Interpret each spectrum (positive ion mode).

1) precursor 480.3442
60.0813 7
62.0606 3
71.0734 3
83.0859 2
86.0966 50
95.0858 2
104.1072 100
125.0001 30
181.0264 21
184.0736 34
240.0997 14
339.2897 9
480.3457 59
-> Peaks explained: 184.0736 C5H15NO4P+, 104.1072 C5H14NO+, 86.0966 C5H12N+. The ion is C24H51NO6P+. Observed at 384 s.

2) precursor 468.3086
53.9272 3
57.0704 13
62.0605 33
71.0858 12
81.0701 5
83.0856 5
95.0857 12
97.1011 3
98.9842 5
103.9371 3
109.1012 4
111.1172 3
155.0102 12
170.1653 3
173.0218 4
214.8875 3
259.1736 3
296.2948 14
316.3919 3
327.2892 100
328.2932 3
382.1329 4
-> Fragment formulas: 327.2892 C20H39O3+, 296.2948 C19H38NO+, 62.0605 C2H8NO+. Level 3: LPE 17:0 | C22H46NO7P | [M+H]+. Observed at 389 s.

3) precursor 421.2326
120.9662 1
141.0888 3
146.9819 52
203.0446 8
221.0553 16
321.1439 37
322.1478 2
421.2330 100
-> C18H39NaO7P+; most likely C18H39O7P as [M+Na]+. No structure assigned. Observed at 391 s.
Chance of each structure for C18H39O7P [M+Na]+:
0.17 Tri(butoxyethyl)phosphate, CCCCOCCOP(=O)(OCCOCCCC)OCCOCCCC
0.83 something else

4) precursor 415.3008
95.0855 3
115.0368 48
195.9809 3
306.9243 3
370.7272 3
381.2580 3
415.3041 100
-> Not annotated. Observed at 382 s.

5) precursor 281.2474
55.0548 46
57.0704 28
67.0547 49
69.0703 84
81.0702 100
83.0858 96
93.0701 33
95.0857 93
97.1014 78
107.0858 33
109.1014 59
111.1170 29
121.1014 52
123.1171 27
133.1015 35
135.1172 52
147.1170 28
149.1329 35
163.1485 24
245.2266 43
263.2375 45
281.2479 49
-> Fragment formulas: 83.0858 C6H11+, 81.0702 C6H9+. The ion is C18H33O2+. Observed at 385 s.

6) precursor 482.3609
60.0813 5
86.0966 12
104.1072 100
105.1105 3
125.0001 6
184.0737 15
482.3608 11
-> Peaks explained: 184.0737 C5H15NO4P+, 104.1072 C5H14NO+. LPC O-16:0, C24H52NO6P, [M+H]+ (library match). The spectrum gives chain length, not branching or attachment site. Observed at 383 s.

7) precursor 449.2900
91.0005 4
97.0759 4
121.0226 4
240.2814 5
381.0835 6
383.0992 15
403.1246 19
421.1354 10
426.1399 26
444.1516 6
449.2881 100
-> Unassigned. Observed at 388 s.

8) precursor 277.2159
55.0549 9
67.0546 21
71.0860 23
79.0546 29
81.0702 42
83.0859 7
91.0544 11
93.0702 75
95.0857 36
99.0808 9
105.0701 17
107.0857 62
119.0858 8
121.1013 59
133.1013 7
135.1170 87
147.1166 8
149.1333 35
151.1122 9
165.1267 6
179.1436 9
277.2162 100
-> The ion is C18H29O2+. Observed at 388 s.

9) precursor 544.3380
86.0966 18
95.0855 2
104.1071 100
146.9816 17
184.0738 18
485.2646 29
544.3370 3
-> Neutral losses: C3H9N (trimethylamine) to 485.2646. Diagnostic: 104.1071 choline. C26H52NO7P, seen as [M+Na]+: LPC 18:1. Observed at 386 s.

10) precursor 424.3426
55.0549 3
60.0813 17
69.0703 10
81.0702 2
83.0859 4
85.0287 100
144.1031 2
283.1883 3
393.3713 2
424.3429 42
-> The ion is C25H46NO4+. Observed at 378 s.

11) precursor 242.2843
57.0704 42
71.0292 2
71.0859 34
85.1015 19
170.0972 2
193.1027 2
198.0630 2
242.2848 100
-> The ion is C16H36N+. Observed at 385 s.

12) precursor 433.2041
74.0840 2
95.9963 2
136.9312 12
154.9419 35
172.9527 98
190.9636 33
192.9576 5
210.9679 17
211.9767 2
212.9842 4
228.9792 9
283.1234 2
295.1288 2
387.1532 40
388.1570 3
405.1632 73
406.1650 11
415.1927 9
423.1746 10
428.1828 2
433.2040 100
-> Not annotated. Observed at 382 s.

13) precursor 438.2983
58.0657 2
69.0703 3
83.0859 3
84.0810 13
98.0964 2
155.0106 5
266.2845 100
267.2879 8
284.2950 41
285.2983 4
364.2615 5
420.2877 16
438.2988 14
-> LPE O-16:1, C21H44NO6P, [M+H]+ (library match). Observed at 379 s.

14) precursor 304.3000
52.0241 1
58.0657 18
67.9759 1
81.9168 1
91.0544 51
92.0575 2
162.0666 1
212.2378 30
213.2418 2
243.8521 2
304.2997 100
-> Benzododecinium, CCCCCCCCCCCC[N+](C)(C)Cc1ccccc1 or a close isomer (C21H38N, [M]+). Observed at 403 s.
Chance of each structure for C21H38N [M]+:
0.96 Benzododecinium, CCCCCCCCCCCC[N+](C)(C)Cc1ccccc1
0.04 something else

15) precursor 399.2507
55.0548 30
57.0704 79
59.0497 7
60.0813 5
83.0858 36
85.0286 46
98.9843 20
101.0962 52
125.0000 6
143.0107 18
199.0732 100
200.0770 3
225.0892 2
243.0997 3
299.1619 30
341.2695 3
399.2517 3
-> [M+H]+ of C18H39O7P: Tri(butoxyethyl)phosphate, CCCCOCCOP(=O)(OCCOCCCC)OCCOCCCC. Class: Organic phosphoric acids and derivatives. Observed at 391 s.
Chance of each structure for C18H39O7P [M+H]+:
0.96 Tri(butoxyethyl)phosphate, CCCCOCCOP(=O)(OCCOCCCC)OCCOCCCC
0.04 something else

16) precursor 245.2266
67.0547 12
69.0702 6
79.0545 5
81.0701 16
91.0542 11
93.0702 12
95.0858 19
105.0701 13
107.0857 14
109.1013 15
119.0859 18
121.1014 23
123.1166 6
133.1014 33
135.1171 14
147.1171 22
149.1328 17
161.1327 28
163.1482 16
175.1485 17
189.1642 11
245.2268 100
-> The ion is C18H29+. Observed at 385 s.

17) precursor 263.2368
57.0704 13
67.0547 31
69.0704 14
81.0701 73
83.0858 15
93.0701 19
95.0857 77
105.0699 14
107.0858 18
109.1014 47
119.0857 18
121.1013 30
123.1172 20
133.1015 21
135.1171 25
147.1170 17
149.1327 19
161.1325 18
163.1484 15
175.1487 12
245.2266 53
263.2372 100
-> Main product ions: 245.2266 C18H29+, 95.0857 C7H11+, 81.0701 C6H9+. The ion is C18H31O+. Class: Fatty Acyls. Observed at 384 s.

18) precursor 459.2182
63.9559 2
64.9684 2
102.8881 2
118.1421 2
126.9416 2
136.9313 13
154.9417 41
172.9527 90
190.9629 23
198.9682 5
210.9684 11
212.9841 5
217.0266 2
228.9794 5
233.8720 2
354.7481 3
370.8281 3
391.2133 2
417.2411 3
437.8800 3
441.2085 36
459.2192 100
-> Unassigned. Observed at 391 s.

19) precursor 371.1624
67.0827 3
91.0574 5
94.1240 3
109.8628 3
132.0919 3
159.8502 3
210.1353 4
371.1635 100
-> No confident match or formula. Observed at 405 s.

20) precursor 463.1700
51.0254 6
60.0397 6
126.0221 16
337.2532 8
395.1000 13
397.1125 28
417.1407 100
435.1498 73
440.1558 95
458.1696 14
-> Not annotated. Observed at 404 s.

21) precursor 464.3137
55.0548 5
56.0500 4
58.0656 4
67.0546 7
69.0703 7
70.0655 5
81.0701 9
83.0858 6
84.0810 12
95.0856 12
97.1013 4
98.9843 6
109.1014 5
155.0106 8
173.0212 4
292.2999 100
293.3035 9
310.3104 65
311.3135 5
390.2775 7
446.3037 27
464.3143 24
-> C23H47NO6P+; most likely C23H46NO6P as [M+H]+. No structure assigned. Observed at 390 s.
Chance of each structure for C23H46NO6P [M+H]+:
0.13 CCCCCC=CCC=CCCCCCCCCNCCOP(=O)(O)OCC(O)CO (in silico)
0.87 something else

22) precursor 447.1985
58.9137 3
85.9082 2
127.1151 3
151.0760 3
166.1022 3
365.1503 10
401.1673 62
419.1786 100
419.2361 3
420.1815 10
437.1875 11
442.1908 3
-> Unassigned. Observed at 406 s.

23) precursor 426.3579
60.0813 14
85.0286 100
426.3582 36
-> The ion is C25H48NO4+. Observed at 401 s.

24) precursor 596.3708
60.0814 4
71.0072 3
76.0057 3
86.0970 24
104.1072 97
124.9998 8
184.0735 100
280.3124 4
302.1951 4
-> Fragments are those of a lysophosphatidylcholine. Mass fits LPC 24:6, C32H54NO7P, as [M+H]+. Observed at 387 s.

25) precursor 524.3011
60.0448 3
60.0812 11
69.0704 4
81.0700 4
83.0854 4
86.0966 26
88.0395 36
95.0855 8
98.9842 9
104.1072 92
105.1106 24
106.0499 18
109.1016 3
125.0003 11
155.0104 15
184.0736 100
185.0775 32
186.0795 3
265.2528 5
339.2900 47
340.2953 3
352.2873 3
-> [M+H]+ of LPS 18:1, C24H46NO9P. Observed at 387 s.

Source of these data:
Organism: Mus musculus
Acquired on: Q Exactive
Extract: methanol-water (1:1)
Method: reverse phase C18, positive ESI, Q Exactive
Material: caecum
Project: ABX 3D Mouse Plates 1-16
Tags: 3DMouse
MassIVE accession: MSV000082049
